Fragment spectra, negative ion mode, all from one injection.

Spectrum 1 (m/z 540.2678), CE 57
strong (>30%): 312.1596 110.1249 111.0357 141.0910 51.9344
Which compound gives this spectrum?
Not annotated. It comes off at 1.9 min.

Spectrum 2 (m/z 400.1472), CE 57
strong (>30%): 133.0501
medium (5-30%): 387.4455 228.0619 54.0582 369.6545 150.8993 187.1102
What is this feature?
No annotation. It comes off at 1.7 min.

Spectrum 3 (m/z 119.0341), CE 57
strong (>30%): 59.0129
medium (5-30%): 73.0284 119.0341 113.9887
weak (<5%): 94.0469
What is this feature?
Composition C4H7O4-; not identified further. (p = 0.92). It comes off at 1.7 min.
Fragment ions: 59.0129 C2H3O2- loss of C2H4O2; 73.0284 C3H5O2- loss of CH2O2; 119.0341 precursor

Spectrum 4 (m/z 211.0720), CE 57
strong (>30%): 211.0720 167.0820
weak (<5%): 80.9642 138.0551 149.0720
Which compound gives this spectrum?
Ion C9H11N2O4-, likely [M-H]- of C9H12N2O4; structure open. (p = 0.98). It comes off at 1.7 min.
Fragment ions: 138.0551 C7H8NO2- loss of C2H3NO2; 149.0720 C8H9N2O- loss of CH2O3; 167.0820 C8H11N2O2- loss of CO2; 211.0720 precursor

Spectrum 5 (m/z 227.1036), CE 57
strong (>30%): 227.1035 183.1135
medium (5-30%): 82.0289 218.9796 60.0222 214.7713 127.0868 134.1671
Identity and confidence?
Composition C10H15N2O4-; not identified further. Class: Carboxylic acids and derivatives. (p = 1.00). It comes off at 1.8 min.
Fragment ions: 82.0289 C4H4NO-; 127.0868 C6H11N2O-; 183.1135 C9H15N2O2- loss of CO2; 227.1035 precursor

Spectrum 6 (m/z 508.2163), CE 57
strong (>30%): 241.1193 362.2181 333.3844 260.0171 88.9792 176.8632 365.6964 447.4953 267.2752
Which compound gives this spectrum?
No confident match or formula. It comes off at 1.8 min.

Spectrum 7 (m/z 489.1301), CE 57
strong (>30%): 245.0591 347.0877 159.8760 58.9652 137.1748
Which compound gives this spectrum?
Not annotated. It comes off at 1.7 min.

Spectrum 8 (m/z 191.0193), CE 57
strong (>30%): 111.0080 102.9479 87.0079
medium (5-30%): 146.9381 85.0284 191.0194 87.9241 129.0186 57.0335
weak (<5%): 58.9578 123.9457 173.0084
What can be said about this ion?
C6H8O7, seen as [M-H]-. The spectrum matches Citric acid, O=C(O)CC(O)(CC(=O)O)C(=O)O (MSI level 2). Compound class: Organic acids and derivatives > Carboxylic acids and derivatives. It comes off at 1.7 min.
Fragment ions: 57.0335 C3H5O-; 85.0284 C4H5O2-; 87.0079 C3H3O3-; 111.0080 C5H3O3- loss of CH4O4; 129.0186 C5H5O4- loss of CH2O3; 173.0084 C6H5O6- loss of H2O; 191.0194 precursor

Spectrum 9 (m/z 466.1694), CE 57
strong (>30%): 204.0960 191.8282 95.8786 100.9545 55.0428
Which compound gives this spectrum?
No confident match or formula. It comes off at 1.8 min.

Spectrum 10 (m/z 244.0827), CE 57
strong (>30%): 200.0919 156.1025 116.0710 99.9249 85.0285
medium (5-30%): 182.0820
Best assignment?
Ion C10H14NO6-, likely [M-H]- of C10H15NO6; structure open. (p = 0.98). It comes off at 1.9 min.
Fragment ions: 85.0285 C4H5O2-; 116.0710 C5H10NO2-; 156.1025 C8H14NO2- loss of C2O4; 182.0820 C9H12NO3- loss of CH2O3; 200.0919 C9H14NO4- loss of CO2

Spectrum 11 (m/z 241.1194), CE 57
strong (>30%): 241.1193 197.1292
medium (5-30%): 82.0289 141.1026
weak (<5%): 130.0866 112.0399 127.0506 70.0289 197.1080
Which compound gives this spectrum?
Ion C11H17N2O4-, likely [M-H]- of C11H18N2O4; structure open. (p = 0.99). It comes off at 1.7 min.
Fragment ions: 70.0289 C3H4NO-; 82.0289 C4H4NO-; 112.0399 C5H6NO2-; 127.0506 C5H7N2O2-; 130.0866 C6H12NO2-; 141.1026 C7H13N2O-; 197.1292 C10H17N2O2- loss of CO2; 241.1193 precursor
Candidates for C11H18N2O4 [M-H]-, with the chance of each: Pyroglutamylleucine, CC(C)CC(NC(=O)C1CCC(=O)N1)C(=O)O, p=0.41; PyroglutamylIsoleucine, CCC(C)C(NC(=O)C1CCC(=O)N1)C(=O)O, p=0.28; 2-[(5-oxopyrrolidine-2-carbonyl)amino]hexanoic acid, CCCCC(NC(=O)C1CCC(=O)N1)C(=O)O, p=0.05; other, p=0.26

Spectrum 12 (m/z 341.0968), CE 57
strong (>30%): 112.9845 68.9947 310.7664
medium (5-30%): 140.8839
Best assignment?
Composition C12H16F3N2O6-; not identified further. Class: Carboxylic acids and derivatives. Another ion of the same compound would help confirm this. (p = 0.98). It comes off at 1.9 min.
Fragment ions: 68.9947 CF3-; 112.9845 C2F3O2-

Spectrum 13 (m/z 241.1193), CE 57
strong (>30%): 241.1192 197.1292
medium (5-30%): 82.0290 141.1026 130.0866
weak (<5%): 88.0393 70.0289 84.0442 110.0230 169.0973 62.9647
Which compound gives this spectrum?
Composition C11H17N2O4-; not identified further. Class: Carboxylic acids and derivatives. (p = 1.00). It comes off at 1.8 min.
Fragment ions: 70.0289 C3H4NO-; 82.0290 C4H4NO-; 84.0442 C4H6NO-; 88.0393 C3H6NO2-; 110.0230 C5H4NO2-; 130.0866 C6H12NO2-; 141.1026 C7H13N2O-; 169.0973 C8H13N2O2- loss of C3H4O2; 197.1292 C10H17N2O2- loss of CO2; 241.1192 precursor

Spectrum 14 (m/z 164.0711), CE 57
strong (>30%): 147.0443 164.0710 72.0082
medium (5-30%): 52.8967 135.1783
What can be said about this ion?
Ion C9H10NO2-, likely [M-H]- of C9H11NO2; structure open. (p = 0.97). It comes off at 1.8 min.
Fragment ions: 72.0082 C2H2NO2- loss of C7H8; 147.0443 C9H7O2- loss of NH3; 164.0710 precursor
Candidates for C9H11NO2 [M-H]-, with the chance of each: Phenylalanine, NC(Cc1ccccc1)C(=O)O, p=0.41; other, p=0.59

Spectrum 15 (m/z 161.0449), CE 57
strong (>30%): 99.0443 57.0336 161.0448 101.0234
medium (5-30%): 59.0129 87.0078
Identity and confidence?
Composition C6H9O5-; not identified further. (p = 1.00). It comes off at 1.8 min.
Fragment ions: 57.0336 C3H5O-; 59.0129 C2H3O2-; 87.0078 C3H3O3- loss of C3H6O2; 99.0443 C5H7O2- loss of CH2O3; 101.0234 C4H5O3- loss of C2H4O2; 161.0448 precursor

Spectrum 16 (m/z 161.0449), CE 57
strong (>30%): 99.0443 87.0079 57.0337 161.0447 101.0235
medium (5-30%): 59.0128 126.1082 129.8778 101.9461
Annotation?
Composition C6H9O5-; not identified further. (p = 1.00). It comes off at 1.7 min.
Fragment ions: 57.0337 C3H5O-; 59.0128 C2H3O2-; 87.0079 C3H3O3- loss of C3H6O2; 99.0443 C5H7O2- loss of CH2O3; 101.0235 C4H5O3- loss of C2H4O2; 161.0447 precursor

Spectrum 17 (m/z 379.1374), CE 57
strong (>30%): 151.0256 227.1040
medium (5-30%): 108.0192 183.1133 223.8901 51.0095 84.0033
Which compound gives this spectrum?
No annotation. It comes off at 1.9 min.

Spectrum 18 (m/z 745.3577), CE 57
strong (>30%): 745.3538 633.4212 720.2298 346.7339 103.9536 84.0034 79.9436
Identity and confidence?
Unassigned. It comes off at 1.8 min.

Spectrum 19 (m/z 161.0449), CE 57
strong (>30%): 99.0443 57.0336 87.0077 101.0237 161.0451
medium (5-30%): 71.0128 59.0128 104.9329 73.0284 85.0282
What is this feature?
Level 2: Meglutol | C6H10O5 | [M-H]- | CC(O)(CC(=O)O)CC(=O)O. It comes off at 2.0 min.
Fragment ions: 57.0336 C3H5O-; 59.0128 C2H3O2- acetate or sugar cross-ring ion; 73.0284 C3H5O2- loss of C3H4O3; 99.0443 C5H7O2- loss of CH2O3; 101.0237 C4H5O3- loss of C2H4O2; 161.0451 precursor

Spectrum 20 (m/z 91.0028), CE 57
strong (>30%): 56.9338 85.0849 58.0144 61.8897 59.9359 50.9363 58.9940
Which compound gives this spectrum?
No annotation. It comes off at 1.8 min.

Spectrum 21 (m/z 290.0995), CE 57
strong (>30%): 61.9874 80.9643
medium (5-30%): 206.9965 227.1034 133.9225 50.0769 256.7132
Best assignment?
Not annotated. It comes off at 2.0 min.

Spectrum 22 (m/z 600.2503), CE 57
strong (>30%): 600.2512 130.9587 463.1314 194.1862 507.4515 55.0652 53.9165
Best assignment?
Unknown. It comes off at 1.8 min.

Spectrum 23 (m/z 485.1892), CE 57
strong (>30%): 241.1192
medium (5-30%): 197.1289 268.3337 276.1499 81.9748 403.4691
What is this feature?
Unknown. It comes off at 1.7 min.

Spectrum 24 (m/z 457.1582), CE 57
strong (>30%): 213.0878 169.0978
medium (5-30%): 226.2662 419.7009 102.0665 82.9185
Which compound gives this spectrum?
No confident match or formula. It comes off at 1.7 min.

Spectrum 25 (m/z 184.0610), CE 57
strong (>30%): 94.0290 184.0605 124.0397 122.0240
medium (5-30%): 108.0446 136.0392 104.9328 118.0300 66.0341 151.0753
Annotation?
Composition C8H10NO4-; not identified further. (p = 1.00). It comes off at 1.8 min.
Fragment ions: 66.0341 C4H4N-; 94.0290 C5H4NO- loss of C3H6O3; 108.0446 C6H6NO- loss of C2H4O3; 118.0300 C7H4NO- loss of CH6O3; 122.0240 C6H4NO2- loss of C2H6O2; 124.0397 C6H6NO2- loss of C2H4O2; 136.0392 C7H6NO2- loss of CH4O2; 184.0605 precursor

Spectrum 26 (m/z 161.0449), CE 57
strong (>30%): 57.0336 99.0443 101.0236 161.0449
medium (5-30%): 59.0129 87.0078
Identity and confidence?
Composition C6H9O5-; not identified further. Class: Fatty Acyls. (p = 1.00). It comes off at 1.9 min.
Fragment ions: 57.0336 C3H5O-; 59.0129 C2H3O2-; 87.0078 C3H3O3- loss of C3H6O2; 99.0443 C5H7O2- loss of CH2O3; 101.0236 C4H5O3- loss of C2H4O2; 161.0449 precursor

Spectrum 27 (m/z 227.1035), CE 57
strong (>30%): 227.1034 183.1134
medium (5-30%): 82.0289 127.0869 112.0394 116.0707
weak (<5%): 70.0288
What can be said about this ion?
Composition C10H15N2O4-; not identified further. Class: Carboxylic acids and derivatives. (p = 1.00). It comes off at 2.0 min.
Fragment ions: 70.0288 C3H4NO-; 82.0289 C4H4NO-; 112.0394 C5H6NO2-; 116.0707 C5H10NO2-; 127.0869 C6H11N2O-; 183.1134 C9H15N2O2- loss of CO2; 227.1034 precursor

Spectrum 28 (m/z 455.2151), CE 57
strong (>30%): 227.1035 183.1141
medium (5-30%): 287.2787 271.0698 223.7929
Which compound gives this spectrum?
Composition C20H31N4O8-; not identified further. Class: Carboxylic acids and derivatives. Another ion of the same compound would help confirm this. (p = 0.98). It comes off at 1.9 min.
Fragment ions: 183.1141 C9H15N2O2-; 227.1035 C10H15N2O4-

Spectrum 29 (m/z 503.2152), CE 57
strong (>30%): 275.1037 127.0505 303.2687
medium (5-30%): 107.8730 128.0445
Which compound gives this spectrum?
Unknown. It comes off at 1.9 min.

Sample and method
Mass spectrometer: Thermo Q Exactive HF hybrid Orbitrap
Preparation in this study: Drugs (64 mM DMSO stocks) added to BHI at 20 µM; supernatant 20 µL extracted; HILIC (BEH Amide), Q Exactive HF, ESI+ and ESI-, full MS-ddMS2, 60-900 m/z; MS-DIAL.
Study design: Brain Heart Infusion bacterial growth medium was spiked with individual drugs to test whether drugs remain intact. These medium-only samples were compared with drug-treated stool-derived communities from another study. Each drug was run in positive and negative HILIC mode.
Treatment: Milnacipranhydrochloride
Dose: 20 µM
Run type: medium control
Medium: Brain Heart Infusion
Material: bacterial growth medium
Dataset: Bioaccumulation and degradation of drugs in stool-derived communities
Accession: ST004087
